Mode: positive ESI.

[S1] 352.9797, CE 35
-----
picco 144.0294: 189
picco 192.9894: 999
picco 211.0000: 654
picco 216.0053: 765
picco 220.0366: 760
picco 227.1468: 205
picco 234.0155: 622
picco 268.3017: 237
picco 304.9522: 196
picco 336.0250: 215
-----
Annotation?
No annotation. Observed at 1119 s.

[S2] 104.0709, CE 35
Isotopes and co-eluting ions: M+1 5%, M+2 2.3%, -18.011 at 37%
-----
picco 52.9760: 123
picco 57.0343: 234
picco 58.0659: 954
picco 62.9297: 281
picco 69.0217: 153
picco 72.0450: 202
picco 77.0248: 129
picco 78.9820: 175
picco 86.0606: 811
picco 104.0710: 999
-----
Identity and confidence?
C4H10NO2+; most likely C4H9NO2 as [M+H]+. No structure assigned. Likely class: Carboxylic acids and derivatives. Estimated probability 0.94. Observed at 1100 s.
Peaks:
104.0710 C4H10NO2+ precursor
86.0606 C4H8NO+ (loss of H2O)
72.0450 C3H6NO+ (loss of CH4O)
58.0659 C3H8N+ (loss of CH2O2)
57.0343 C3H5O+ (loss of CH5NO)
Structure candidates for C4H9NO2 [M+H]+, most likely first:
3-aminoisobutanoic acid, CC(CN)C(=O)O 44%
not listed 56%

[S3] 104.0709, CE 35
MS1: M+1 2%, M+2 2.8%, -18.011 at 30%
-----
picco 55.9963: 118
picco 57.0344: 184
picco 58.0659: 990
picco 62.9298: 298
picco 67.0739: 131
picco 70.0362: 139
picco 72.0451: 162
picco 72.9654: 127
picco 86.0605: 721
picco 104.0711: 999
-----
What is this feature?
C4H10NO2+; most likely C4H9NO2 as [M+H]+. No structure assigned. Likely class: Carboxylic acids and derivatives. Estimated probability 0.95. Observed at 1111 s.
Peaks:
104.0711 C4H10NO2+ precursor
86.0605 C4H8NO+ (loss of H2O)
72.0451 C3H6NO+ (loss of CH4O)
58.0659 C3H8N+ (loss of CH2O2)
57.0344 C3H5O+ (loss of CH5NO)
Structure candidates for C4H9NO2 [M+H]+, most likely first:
3-aminoisobutanoic acid, CC(CN)C(=O)O 45%
not listed 55%

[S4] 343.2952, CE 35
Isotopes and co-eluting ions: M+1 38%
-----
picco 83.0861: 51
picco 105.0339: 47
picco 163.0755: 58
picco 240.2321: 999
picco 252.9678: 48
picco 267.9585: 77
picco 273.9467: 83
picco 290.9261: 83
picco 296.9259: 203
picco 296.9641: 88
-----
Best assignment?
The ion is C19H39N2O3+. Likely class: Carboxylic acids and derivatives. Estimated probability 0.93. Observed at 1099 s.
Peaks:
240.2321 C15H30NO+
163.0755 C10H11O2+
105.0339 C7H5O+
83.0861 C6H11+

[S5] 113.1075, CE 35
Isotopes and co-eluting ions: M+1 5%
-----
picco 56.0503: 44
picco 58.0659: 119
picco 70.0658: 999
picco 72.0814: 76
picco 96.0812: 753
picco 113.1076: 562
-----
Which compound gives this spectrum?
C6H13N2+; most likely C6H12N2 as [M+H]+. No structure assigned. Estimated probability 0.96. Observed at 1105 s.
Peaks:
113.1076 C6H13N2+ precursor
96.0812 C6H10N+ (loss of NH3)
72.0814 C4H10N+ (loss of C2H3N)
70.0658 C4H8N+ (loss of C2H5N)
58.0659 C3H8N+ (loss of C3H5N)
56.0503 C3H6N+ (loss of C3H7N)

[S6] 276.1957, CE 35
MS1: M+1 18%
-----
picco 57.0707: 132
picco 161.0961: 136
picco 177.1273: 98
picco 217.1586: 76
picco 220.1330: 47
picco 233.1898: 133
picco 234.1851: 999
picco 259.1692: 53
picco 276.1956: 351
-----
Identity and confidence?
The ion is C17H26NO2+. Estimated probability 0.93. Observed at 1094 s.
Peaks:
276.1956 C17H26NO2+ precursor
259.1692 C17H23O2+ (loss of NH3)
234.1851 C15H24NO+ (loss of C2H2O)
233.1898 C16H25O+ (loss of HNCO)
220.1330 C13H18NO2+ (loss of C4H8)
217.1586 C15H21O+ (loss of C2H5NO)
177.1273 C12H17O+ (loss of C5H9NO)
161.0961 C11H13O+
57.0707 C4H9+
Structure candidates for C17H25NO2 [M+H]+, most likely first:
CC(C)(C)c1cc(C2CC(=O)N2)cc(C(C)(C)C)c1O (in silico) 10%
3-(3,5-ditert-butyl-2-hydroxyphenyl)prop-2-enamide, CC(C)(C)c1cc(C=CC(N)=O)c(O)c(C(C)(C)C)c1 3%
not listed 87%

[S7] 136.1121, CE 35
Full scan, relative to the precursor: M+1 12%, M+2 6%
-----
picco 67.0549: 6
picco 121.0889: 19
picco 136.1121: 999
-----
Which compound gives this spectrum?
The ion is C9H14N+. Estimated probability 1.00. Observed at 1094 s.
Peaks:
136.1121 C9H14N+ precursor
121.0889 C8H11N+•
67.0549 C5H7+ (loss of C4H7N)

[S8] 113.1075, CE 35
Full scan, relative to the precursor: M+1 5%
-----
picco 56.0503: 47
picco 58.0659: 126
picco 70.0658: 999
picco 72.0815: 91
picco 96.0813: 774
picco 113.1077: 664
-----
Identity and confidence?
C6H13N2+; most likely C6H12N2 as [M+H]+. No structure assigned. Estimated probability 0.96. Observed at 1116 s.
Peaks:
113.1077 C6H13N2+ precursor
96.0813 C6H10N+ (loss of NH3)
72.0815 C4H10N+ (loss of C2H3N)
70.0658 C4H8N+ (loss of C2H5N)
58.0659 C3H8N+ (loss of C3H5N)
56.0503 C3H6N+ (loss of C3H7N)

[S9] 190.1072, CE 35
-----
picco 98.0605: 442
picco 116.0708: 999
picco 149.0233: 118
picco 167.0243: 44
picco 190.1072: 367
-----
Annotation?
The ion is C8H16NO4+. Likely class: Carboxylic acids and derivatives. Estimated probability 1.00. Observed at 1100 s.
Peaks:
190.1072 C8H16NO4+ precursor
116.0708 C5H10NO2+ (loss of C3H6O2)
98.0605 C5H8NO+ (loss of C3H8O3)

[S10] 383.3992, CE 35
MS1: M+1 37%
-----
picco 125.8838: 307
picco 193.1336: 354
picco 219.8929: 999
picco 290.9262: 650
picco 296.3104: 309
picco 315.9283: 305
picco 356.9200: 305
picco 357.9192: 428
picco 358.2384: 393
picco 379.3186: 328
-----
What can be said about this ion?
No confident match or formula. Observed at 1121 s.

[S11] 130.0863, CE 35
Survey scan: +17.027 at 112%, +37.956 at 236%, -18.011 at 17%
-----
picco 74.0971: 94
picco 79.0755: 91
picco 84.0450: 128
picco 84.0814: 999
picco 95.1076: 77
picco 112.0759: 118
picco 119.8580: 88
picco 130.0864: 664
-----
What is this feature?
C6H12NO2+; most likely C6H11NO2 as [M+H]+. No structure assigned. Likely class: Carboxylic acids and derivatives. Estimated probability 0.94. Observed at 1125 s.
Peaks:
130.0864 C6H12NO2+ precursor
112.0759 C6H10NO+ (loss of H2O)
84.0814 C5H10N+ (loss of CH2O2)
84.0450 C4H6NO+ (loss of C2H6O)
74.0971 C4H12N+ (loss of C2O2)
Structure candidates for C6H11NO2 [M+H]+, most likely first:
Pipecolic acid, O=C(O)C1CCCCN1 46%
not listed 54%

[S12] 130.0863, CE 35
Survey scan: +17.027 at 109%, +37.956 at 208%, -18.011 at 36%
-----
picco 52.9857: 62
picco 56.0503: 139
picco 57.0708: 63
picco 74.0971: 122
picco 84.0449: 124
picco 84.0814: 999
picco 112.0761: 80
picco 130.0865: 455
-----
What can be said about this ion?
C6H12NO2+; most likely C6H11NO2 as [M+H]+. No structure assigned. Likely class: Carboxylic acids and derivatives. Estimated probability 0.99. Observed at 1102 s.
Peaks:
130.0865 C6H12NO2+ precursor
112.0761 C6H10NO+ (loss of H2O)
84.0814 C5H10N+ (loss of CH2O2)
84.0449 C4H6NO+ (loss of C2H6O)
74.0971 C4H12N+ (loss of C2O2)
57.0708 C4H9+ (loss of C2H3NO2)
56.0503 C3H6N+ (loss of C3H6O2)

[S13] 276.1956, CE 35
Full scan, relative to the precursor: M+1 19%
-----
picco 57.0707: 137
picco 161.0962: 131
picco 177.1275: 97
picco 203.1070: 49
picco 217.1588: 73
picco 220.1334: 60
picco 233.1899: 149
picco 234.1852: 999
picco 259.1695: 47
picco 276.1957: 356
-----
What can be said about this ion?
The ion is C17H26NO2+. Estimated probability 0.93. Observed at 1105 s.
Peaks:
276.1957 C17H26NO2+ precursor
259.1695 C17H23O2+ (loss of NH3)
234.1852 C15H24NO+ (loss of C2H2O)
233.1899 C16H25O+ (loss of HNCO)
220.1334 C13H18NO2+ (loss of C4H8)
217.1588 C15H21O+ (loss of C2H5NO)
203.1070 C13H15O2+ (loss of C4H11N)
177.1275 C12H17O+ (loss of C5H9NO)
161.0962 C11H13O+
57.0707 C4H9+

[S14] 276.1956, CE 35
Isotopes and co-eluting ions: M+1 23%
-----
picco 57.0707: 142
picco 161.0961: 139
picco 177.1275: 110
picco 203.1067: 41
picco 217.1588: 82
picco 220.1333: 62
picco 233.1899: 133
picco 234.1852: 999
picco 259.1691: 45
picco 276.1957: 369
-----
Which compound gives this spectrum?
The ion is C17H26NO2+. Estimated probability 0.93. Observed at 1128 s.
Peaks:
276.1957 C17H26NO2+ precursor
259.1691 C17H23O2+ (loss of NH3)
234.1852 C15H24NO+ (loss of C2H2O)
233.1899 C16H25O+ (loss of HNCO)
220.1333 C13H18NO2+ (loss of C4H8)
217.1588 C15H21O+ (loss of C2H5NO)
203.1067 C13H15O2+ (loss of C4H11N)
177.1275 C12H17O+ (loss of C5H9NO)
161.0961 C11H13O+
57.0707 C4H9+

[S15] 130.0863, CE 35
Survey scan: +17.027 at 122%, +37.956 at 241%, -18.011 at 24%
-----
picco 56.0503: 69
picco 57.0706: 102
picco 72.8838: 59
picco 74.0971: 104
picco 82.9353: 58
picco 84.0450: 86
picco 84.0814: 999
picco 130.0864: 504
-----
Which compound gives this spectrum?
C6H12NO2+; most likely C6H11NO2 as [M+H]+. No structure assigned. Likely class: Carboxylic acids and derivatives. Estimated probability 1.00. Observed at 1113 s.
Peaks:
130.0864 C6H12NO2+ precursor
84.0814 C5H10N+ (loss of CH2O2)
84.0450 C4H6NO+ (loss of C2H6O)
74.0971 C4H12N+ (loss of C2O2)
57.0706 C4H9+ (loss of C2H3NO2)
56.0503 C3H6N+ (loss of C3H6O2)

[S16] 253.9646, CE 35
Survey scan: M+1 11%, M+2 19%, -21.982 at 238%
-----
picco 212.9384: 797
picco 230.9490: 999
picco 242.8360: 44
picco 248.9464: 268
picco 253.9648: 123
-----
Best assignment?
Not annotated. Observed at 1091 s.

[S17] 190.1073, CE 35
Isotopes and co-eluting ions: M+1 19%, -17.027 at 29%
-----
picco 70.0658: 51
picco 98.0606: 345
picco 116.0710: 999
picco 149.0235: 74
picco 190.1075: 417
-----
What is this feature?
The ion is C8H16NO4+. Likely class: Carboxylic acids and derivatives. Estimated probability 1.00. Observed at 1114 s.
Peaks:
190.1075 C8H16NO4+ precursor
116.0710 C5H10NO2+ (loss of C3H6O2)
98.0606 C5H8NO+ (loss of C3H8O3)
70.0658 C4H8N+

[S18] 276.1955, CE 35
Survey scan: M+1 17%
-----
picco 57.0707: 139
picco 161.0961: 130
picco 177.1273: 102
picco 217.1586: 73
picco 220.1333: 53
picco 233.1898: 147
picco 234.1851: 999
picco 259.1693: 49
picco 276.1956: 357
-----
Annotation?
The ion is C17H26NO2+. Estimated probability 0.93. Observed at 1116 s.
Peaks:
276.1956 C17H26NO2+ precursor
259.1693 C17H23O2+ (loss of NH3)
234.1851 C15H24NO+ (loss of C2H2O)
233.1898 C16H25O+ (loss of HNCO)
220.1333 C13H18NO2+ (loss of C4H8)
217.1586 C15H21O+ (loss of C2H5NO)
177.1273 C12H17O+ (loss of C5H9NO)
161.0961 C11H13O+
57.0707 C4H9+
Structure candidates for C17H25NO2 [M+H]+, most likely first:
CC(C)(C)c1cc(C2CC(=O)N2)cc(C(C)(C)C)c1O (in silico) 10%
3-(3,5-ditert-butyl-2-hydroxyphenyl)prop-2-enamide, CC(C)(C)c1cc(C=CC(N)=O)c(O)c(C(C)(C)C)c1 3%
not listed 87%

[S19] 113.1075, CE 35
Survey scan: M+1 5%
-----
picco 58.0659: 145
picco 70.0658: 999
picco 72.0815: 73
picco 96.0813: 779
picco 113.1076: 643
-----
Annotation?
C6H13N2+; most likely C6H12N2 as [M+H]+. No structure assigned. Estimated probability 0.96. Observed at 1094 s.
Peaks:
113.1076 C6H13N2+ precursor
96.0813 C6H10N+ (loss of NH3)
72.0815 C4H10N+ (loss of C2H3N)
70.0658 C4H8N+ (loss of C2H5N)
58.0659 C3H8N+ (loss of C3H5N)

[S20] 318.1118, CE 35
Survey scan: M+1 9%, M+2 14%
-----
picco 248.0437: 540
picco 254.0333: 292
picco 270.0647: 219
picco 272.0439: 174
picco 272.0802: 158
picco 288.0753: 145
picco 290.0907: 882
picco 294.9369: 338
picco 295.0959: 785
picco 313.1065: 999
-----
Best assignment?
No annotation. Observed at 1124 s.

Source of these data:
MS platform: Q Exactive
Material: marine particulate matter on filter
Time: 6 hours
Dose: 90 nM
Method: HILIC positive mode DDA
Treatment: 13C7,15N-labelled homarine
Setting: Puget Sound seawater, 8 m depth, summer
Latitude and longitude as deposited: 48.15 N, 123.01 W
Data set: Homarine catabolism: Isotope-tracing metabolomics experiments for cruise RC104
